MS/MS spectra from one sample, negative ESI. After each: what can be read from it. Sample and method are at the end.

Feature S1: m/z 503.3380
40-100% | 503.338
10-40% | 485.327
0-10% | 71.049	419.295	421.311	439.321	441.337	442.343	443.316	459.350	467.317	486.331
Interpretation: Ion formula C30H47O6-; adduct and structure open. Class: Prenol lipids. Collision energy 27.5.
Peak assignments: 503.338 = C30H47O6- precursor; 485.327 = C30H45O5- (H2O lost); 459.350 = C29H47O4- (CO2 lost); 443.316 = C28H43O4- (C2H4O2 lost); 441.337 = C29H45O3- (CH2O3 lost); 439.321 = C29H43O3- (CH2O2 + H2O lost); 421.311 = C29H41O2- (CH6O4 lost)

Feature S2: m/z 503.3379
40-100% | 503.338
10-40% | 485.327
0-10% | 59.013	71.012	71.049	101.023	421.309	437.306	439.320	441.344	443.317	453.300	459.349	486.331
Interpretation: Ion formula C30H47O6-; adduct and structure open. Class: Prenol lipids. Collision energy 27.5.
Peak assignments: 503.338 = C30H47O6- precursor; 485.327 = C30H45O5- (H2O lost); 459.349 = C29H47O4- (CO2 lost); 453.300 = C29H41O4- (CH6O2 lost); 443.317 = C28H43O4- (C2H4O2 lost)

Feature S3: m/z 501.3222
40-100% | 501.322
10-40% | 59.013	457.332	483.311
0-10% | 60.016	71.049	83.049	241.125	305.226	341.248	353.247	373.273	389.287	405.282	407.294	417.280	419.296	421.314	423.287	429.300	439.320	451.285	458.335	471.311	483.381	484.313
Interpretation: Ion formula C30H45O6-; adduct and structure open. Collision energy 27.5.
Peak assignments: 501.322 = C30H45O6- precursor; 483.311 = C30H43O5- (H2O lost); 471.311 = C29H43O5- (CH2O lost); 457.332 = C29H45O4- (CO2 lost); 451.285 = C29H39O4- (CH6O2 lost); 429.300 = C27H41O4- (C3H4O2 lost); 419.296 = C29H39O2- (CH6O4 lost)

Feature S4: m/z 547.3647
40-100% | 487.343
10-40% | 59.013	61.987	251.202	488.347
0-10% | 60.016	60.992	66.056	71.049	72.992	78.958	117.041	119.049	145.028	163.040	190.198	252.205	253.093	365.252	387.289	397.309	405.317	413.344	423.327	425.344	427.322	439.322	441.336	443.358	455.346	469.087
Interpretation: Ion formula C32H51O7-; adduct and structure open. Class: Prenol lipids. Collision energy 27.5.
Peak assignments: 487.343 = C30H47O5- (C2H4O2 lost); 427.322 = C28H43O3-; 405.317 = C29H41O-; 251.202 = C16H27O2-

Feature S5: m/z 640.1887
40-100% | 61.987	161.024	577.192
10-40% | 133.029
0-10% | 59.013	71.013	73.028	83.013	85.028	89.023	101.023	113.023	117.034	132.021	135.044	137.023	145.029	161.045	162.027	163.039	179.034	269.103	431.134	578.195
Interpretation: Not annotated. Collision energy 27.5.

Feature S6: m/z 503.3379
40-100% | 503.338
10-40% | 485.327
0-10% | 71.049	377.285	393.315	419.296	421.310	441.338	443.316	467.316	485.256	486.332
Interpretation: Ion formula C30H47O6-; adduct and structure open. Class: Prenol lipids. Collision energy 27.5.
Peak assignments: 503.338 = C30H47O6- precursor; 485.327 = C30H45O5- (H2O lost); 467.316 = C30H43O4- (2 H2O lost); 443.316 = C28H43O4- (C2H4O2 lost); 441.338 = C29H45O3- (CH2O3 lost); 419.296 = C29H39O2- (CH8O4 lost); 393.315 = C28H41O-

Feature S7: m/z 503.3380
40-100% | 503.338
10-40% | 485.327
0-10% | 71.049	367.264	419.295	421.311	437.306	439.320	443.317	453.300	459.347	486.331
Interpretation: Ion formula C30H47O6-; adduct and structure open. Class: Prenol lipids. Collision energy 27.5.
Peak assignments: 503.338 = C30H47O6- precursor; 485.327 = C30H45O5- (H2O lost); 459.347 = C29H47O4- (CO2 lost); 453.300 = C29H41O4- (CH6O2 lost); 443.317 = C28H43O4- (C2H4O2 lost); 437.306 = C29H41O3- (CH6O3 lost); 421.311 = C29H41O2- (CH6O4 lost)

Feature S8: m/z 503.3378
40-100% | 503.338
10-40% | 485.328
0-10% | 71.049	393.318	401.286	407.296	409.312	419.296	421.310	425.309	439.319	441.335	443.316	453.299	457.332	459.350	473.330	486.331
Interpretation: Ion formula C30H47O6-; adduct and structure open. Class: Prenol lipids. Collision energy 27.5.
Peak assignments: 503.338 = C30H47O6- precursor; 485.328 = C30H45O5- (H2O lost); 457.332 = C29H45O4- (CH2O2 lost); 443.316 = C28H43O4- (C2H4O2 lost); 421.310 = C29H41O2- (CH6O4 lost); 419.296 = C29H39O2- (CH8O4 lost); 409.312 = C28H41O2- (C2H6O4 lost); 401.286 = C29H37O-

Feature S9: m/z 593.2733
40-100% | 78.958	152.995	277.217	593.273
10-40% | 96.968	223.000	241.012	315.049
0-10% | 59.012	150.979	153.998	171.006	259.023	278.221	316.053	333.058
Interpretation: Lipid: LPI 18:3 (C27H47O12P, [M-H]-). Collision energy 27.5.
Peak assignments: 593.273 = C27H46O12P- precursor; 315.049 = C9H16O10P-; 277.217 = C18H29O2-; 241.012 = C6H10O8P-; 223.000 = C6H8O7P-

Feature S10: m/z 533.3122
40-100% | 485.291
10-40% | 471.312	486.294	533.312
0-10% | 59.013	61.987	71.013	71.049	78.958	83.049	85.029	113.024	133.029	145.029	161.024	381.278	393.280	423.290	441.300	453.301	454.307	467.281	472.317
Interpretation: Ion formula C30H45O8-; adduct and structure open. Collision energy 27.5.
Peak assignments: 533.312 = C30H45O8- precursor; 485.291 = C29H41O6- (CH4O2 lost); 471.312 = C29H43O5- (CH2O3 lost); 453.301 = C29H41O4- (CH4O4 lost); 441.300 = C28H41O4- (C2H4O4 lost)

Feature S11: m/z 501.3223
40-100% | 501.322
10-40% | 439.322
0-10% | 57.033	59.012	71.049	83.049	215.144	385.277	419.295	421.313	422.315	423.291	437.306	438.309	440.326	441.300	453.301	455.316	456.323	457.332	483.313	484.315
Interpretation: Ion formula C30H45O6-; adduct and structure open. Class: Prenol lipids. Collision energy 27.5.
Peak assignments: 501.322 = C30H45O6- precursor; 483.313 = C30H43O5- (H2O lost); 457.332 = C29H45O4- (CO2 lost); 455.316 = C29H43O4- (CH2O2 lost); 439.322 = C29H43O3- (CH2O3 lost); 437.306 = C29H41O3- (CH2O2 + H2O lost); 423.291 = C28H39O3- (C2H6O3 lost); 421.313 = C29H41O2- (CH4O4 lost)

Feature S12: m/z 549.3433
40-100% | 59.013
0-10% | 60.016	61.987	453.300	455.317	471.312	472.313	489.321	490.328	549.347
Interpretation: No confident match or formula. Collision energy 27.5.

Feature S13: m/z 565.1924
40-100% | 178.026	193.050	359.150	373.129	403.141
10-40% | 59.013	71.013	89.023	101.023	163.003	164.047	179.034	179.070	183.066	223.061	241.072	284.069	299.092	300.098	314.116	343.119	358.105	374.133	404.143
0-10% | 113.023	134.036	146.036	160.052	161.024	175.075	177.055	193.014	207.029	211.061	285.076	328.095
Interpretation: C27H33O13-; most likely C27H34O13 as [M-H]-. No structure assigned. Collision energy 27.5.
Peak assignments: 403.141 = C21H23O8-; 373.129 = C20H21O7-; 359.150 = C20H23O6-; 358.105 = C19H18O7-•; 343.119 = C19H19O6-; 314.116 = C18H18O5-•; 299.092 = C17H15O5-; 284.069 = C16H12O5-•; 241.072 = C11H13O6-; 223.061 = C11H11O5-; 211.061 = C10H11O5-; 193.050 = C10H9O4-; 193.014 = C9H5O5-; 183.066 = C9H11O4-; 178.026 = C9H6O4-•; 161.024 = C9H5O3-

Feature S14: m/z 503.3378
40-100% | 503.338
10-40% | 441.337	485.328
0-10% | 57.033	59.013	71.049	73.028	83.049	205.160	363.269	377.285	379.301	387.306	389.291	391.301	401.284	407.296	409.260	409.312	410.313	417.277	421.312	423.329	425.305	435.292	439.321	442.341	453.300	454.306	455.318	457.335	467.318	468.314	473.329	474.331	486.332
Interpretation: Ion formula C30H47O6-; adduct and structure open. Class: Prenol lipids. Collision energy 27.5.
Peak assignments: 503.338 = C30H47O6- precursor; 485.328 = C30H45O5- (H2O lost); 473.329 = C29H45O5- (CH2O lost); 467.318 = C30H43O4- (2 H2O lost); 453.300 = C29H41O4- (CH6O2 lost); 441.337 = C29H45O3- (CH2O3 lost); 439.321 = C29H43O3- (CH2O2 + H2O lost); 425.305 = C28H41O3- (C2H6O3 lost); 421.312 = C29H41O2- (CH6O4 lost); 409.312 = C28H41O2- (C2H6O4 lost); 407.296 = C28H39O2- (C2H8O4 lost); 391.301 = C28H39O-; 387.306 = C29H39-; 379.301 = C27H39O-; 377.285 = C27H37O-; 205.160 = C14H21O-

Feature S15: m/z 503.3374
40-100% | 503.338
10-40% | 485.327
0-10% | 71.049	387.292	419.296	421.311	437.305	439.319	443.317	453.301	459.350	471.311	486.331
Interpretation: Ion formula C30H47O6-; adduct and structure open. Class: Prenol lipids. Collision energy 27.5.
Peak assignments: 503.338 = C30H47O6- precursor; 485.327 = C30H45O5- (H2O lost); 453.301 = C29H41O4- (CH6O2 lost); 443.317 = C28H43O4- (C2H4O2 lost); 421.311 = C29H41O2- (CH6O4 lost); 419.296 = C29H39O2- (CH8O4 lost)

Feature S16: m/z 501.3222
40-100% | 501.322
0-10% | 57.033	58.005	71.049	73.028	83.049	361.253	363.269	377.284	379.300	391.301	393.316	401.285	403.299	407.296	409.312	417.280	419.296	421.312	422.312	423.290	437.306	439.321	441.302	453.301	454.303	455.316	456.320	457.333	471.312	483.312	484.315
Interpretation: Ion formula C30H45O6-; adduct and structure open. Collision energy 27.5.
Peak assignments: 501.322 = C30H45O6- precursor; 483.312 = C30H43O5- (H2O lost); 471.312 = C29H43O5- (CH2O lost); 457.333 = C29H45O4- (CO2 lost); 455.316 = C29H43O4- (CH2O2 lost); 453.301 = C29H41O4- (CH4O2 lost); 441.302 = C28H41O4- (C2H4O2 lost); 439.321 = C29H43O3- (CH2O3 lost); 437.306 = C29H41O3- (CH2O2 + H2O lost); 423.290 = C28H39O3- (C2H6O3 lost); 421.312 = C29H41O2- (CH4O4 lost); 419.296 = C29H39O2- (CH6O4 lost); 417.280 = C29H37O2- (CH8O4 lost); 409.312 = C28H41O2- (C2H4O4 lost); 407.296 = C28H39O2- (C2H6O4 lost); 401.285 = C29H37O-; 393.316 = C28H41O-; 391.301 = C28H39O-; 363.269 = C26H35O-

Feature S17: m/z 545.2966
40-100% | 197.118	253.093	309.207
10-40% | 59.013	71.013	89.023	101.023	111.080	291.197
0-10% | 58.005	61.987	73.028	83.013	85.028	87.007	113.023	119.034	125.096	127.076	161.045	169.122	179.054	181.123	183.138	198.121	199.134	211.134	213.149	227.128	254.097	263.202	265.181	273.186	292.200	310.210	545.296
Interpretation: Ion formula C27H45O11-; adduct and structure open. Collision energy 27.5.
Peak assignments: 545.296 = C27H45O11- precursor; 309.207 = C18H29O4-; 291.197 = C18H27O3-; 263.202 = C17H27O2-; 253.093 = C9H17O8-; 211.134 = C12H19O3-; 199.134 = C11H19O3-; 197.118 = C11H17O3-; 161.045 = C6H9O5-

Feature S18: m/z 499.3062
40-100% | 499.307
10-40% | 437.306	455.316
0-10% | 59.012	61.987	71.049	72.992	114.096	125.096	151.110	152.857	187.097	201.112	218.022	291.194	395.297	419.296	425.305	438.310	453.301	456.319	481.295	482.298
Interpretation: Ion formula C30H43O6-; adduct and structure open. Collision energy 27.5.
Peak assignments: 499.307 = C30H43O6- precursor; 481.295 = C30H41O5- (H2O lost); 455.316 = C29H43O4- (CO2 lost); 453.301 = C29H41O4- (CH2O2 lost); 437.306 = C29H41O3- (CH2O3 lost); 425.305 = C28H41O3- (C2H2O3 lost); 419.296 = C29H39O2- (CH4O4 lost); 395.297 = C27H39O2-; 187.097 = C9H15O4-; 125.096 = C8H13O-

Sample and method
Study organism: Catalpa ovata
MS platform: Q Exactive
Title: Reference metabolome of Catalpa ovata, several tissues, redundant spectra removed
